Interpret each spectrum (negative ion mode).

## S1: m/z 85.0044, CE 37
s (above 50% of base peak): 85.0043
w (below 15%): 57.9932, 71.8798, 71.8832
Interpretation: Ion C2HN2O2-, likely [M-H]- of C2H2N2O2; structure open. Estimated probability 0.91. Retention 2928 s.
Possible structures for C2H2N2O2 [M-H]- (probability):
  1-cyano-N-hydroxyformamide, N#CC(=O)NO, p=0.28
  other, p=0.72
Peak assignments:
  57.9932: CNO2-
  85.0043: C2HN2O2- (precursor)

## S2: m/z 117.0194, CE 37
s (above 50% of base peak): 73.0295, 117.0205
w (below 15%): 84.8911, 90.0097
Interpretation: The ion is C4H5O4-. Estimated probability 1.00. Retention 2933 s.
Peak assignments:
  73.0295: C3H5O2-
  117.0205: C4H5O4- (precursor)

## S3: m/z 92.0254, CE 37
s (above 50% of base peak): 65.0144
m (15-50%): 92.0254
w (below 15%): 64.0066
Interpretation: The ion is C4H2N3-. Likely class: Organonitrogen compounds. Possibly formed in the source. Estimated probability 1.00. Retention 2944 s.
Peak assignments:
  65.0144: C3HN2-
  92.0254: C4H2N3- (precursor)

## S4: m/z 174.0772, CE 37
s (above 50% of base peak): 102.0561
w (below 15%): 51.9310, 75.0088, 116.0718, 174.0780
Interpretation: Ion C7H12NO4-, likely [M-H]- of C7H13NO4; structure open. Likely class: Carboxylic acids and derivatives. Estimated probability 0.98. Retention 2952 s.
Peak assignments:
  102.0561: C4H8NO2-
  174.0780: C7H12NO4- (precursor)

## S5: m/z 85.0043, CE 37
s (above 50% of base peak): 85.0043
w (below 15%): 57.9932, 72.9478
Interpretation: Ion C2HN2O2-, likely [M-H]- of C2H2N2O2; structure open. Estimated probability 0.93. Retention 2953 s.
Peak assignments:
  57.9932: CNO2-
  85.0043: C2HN2O2- (precursor)

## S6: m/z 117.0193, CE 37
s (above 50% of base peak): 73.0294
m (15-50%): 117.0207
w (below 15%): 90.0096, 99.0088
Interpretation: The ion is C4H5O4-. Estimated probability 1.00. Retention 2958 s.
Peak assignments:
  73.0294: C3H5O2-
  99.0088: C4H3O3-
  117.0207: C4H5O4- (precursor)

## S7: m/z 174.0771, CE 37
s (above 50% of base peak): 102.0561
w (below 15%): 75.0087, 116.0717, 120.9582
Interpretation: Ion C7H12NO4-, likely [M-H]- of C7H13NO4; structure open. Likely class: Carboxylic acids and derivatives. Estimated probability 0.98. Retention 2977 s.
Peak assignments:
  102.0561: C4H8NO2-

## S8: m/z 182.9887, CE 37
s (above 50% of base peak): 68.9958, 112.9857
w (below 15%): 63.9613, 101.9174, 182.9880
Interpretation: The ion is C3HF6O2-. Estimated probability 0.92. Retention 2980 s.
Peak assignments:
  68.9958: CF3-
  112.9857: C2F3O2-
  182.9880: C3HF6O2- (precursor)

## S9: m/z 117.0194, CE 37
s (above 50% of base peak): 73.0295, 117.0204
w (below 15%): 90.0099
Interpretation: The ion is C4H5O4-. Estimated probability 1.00. Retention 2985 s.
Peak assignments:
  73.0295: C3H5O2-
  117.0204: C4H5O4- (precursor)

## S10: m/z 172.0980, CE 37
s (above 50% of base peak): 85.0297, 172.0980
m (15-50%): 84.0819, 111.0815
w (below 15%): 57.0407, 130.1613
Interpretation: Ion C8H14NO3-, likely [M-H]- of C8H15NO3; structure open. Estimated probability 0.96. Retention 2986 s.
Peak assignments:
  84.0819: C5H10N-
  85.0297: C4H5O2-
  111.0815: C7H11O-
  172.0980: C8H14NO3- (precursor)

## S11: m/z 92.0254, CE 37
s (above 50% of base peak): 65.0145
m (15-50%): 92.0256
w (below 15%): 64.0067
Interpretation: The ion is C4H2N3-. Likely class: Organonitrogen compounds. Possibly formed in the source. Estimated probability 1.00. Retention 2994 s.
Peak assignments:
  65.0145: C3HN2-
  92.0256: C4H2N3- (precursor)

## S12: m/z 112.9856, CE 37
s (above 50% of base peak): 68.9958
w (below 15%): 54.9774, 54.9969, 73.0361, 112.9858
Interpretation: Ion C2F3O2-, likely [M-H]- of C2HF3O2; structure open. Likely class: Carboxylic acids and derivatives. Estimated probability 0.97. Retention 3001 s.
Possible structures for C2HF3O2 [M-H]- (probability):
  Trifluoroacetic acid, O=C(O)C(F)(F)F, p=0.33
  2,2-difluoro-2-hydroxyacetyl fluoride, O=C(F)C(O)(F)F, p=0.11
  3,3,4-trifluorodioxetane, FC1OOC1(F)F, p=0.04
  other, p=0.52
Peak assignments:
  68.9958: CF3-
  112.9858: C2F3O2- (precursor)

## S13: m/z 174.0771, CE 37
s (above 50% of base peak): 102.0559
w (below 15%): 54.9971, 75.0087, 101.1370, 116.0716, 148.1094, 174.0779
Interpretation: Ion C7H12NO4-, likely [M-H]- of C7H13NO4; structure open. Likely class: Carboxylic acids and derivatives. Estimated probability 0.98. Retention 3002 s.
Peak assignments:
  75.0087: C2H3O3-
  102.0559: C4H8NO2-
  174.0779: C7H12NO4- (precursor)

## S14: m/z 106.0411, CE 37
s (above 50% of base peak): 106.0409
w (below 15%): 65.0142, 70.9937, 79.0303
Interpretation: The ion is C5H4N3-. Estimated probability 0.99. Retention 3010 s.
Peak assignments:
  65.0142: C3HN2-
  79.0303: C4H3N2-
  106.0409: C5H4N3- (precursor)

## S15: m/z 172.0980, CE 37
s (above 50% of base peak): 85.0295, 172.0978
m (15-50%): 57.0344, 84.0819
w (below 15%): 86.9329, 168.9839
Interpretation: Ion C8H14NO3-, likely [M-H]- of C8H15NO3; structure open. Estimated probability 0.97. Retention 3012 s.
Possible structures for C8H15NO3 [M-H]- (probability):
  CC(C)(C(=O)O)N1CCOCC1, p=0.32
  other, p=0.68
Peak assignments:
  57.0344: C3H5O-
  84.0819: C5H10N-
  85.0295: C4H5O2-
  172.0978: C8H14NO3- (precursor)

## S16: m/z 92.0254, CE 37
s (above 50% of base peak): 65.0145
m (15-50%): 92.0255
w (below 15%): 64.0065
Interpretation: The ion is C4H2N3-. Likely class: Organonitrogen compounds. Possibly formed in the source. Estimated probability 1.00. Retention 3018 s.
Peak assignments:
  65.0145: C3HN2-
  92.0255: C4H2N3- (precursor)

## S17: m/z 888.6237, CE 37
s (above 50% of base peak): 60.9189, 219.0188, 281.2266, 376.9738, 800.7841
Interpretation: Unknown. Retention 3022 s.

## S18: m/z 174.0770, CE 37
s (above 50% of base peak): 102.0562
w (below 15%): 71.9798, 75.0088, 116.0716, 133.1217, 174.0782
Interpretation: Ion C7H12NO4-, likely [M-H]- of C7H13NO4; structure open. Likely class: Carboxylic acids and derivatives. Estimated probability 0.98. Retention 3028 s.
Peak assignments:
  75.0088: C2H3O3-
  102.0562: C4H8NO2-
  174.0782: C7H12NO4- (precursor)

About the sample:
Organism or sample type: Mus musculus
Instrument: Thermo Q Exactive Plus Orbitrap
Treatment: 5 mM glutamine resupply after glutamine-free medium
Genotype: GLS2 knockout
Time: 60 min after glutamine
Material: primary hepatocytes
Sample: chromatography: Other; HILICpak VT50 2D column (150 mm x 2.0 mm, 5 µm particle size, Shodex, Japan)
Study: GLS2KO vs WT mouse hepatocytes
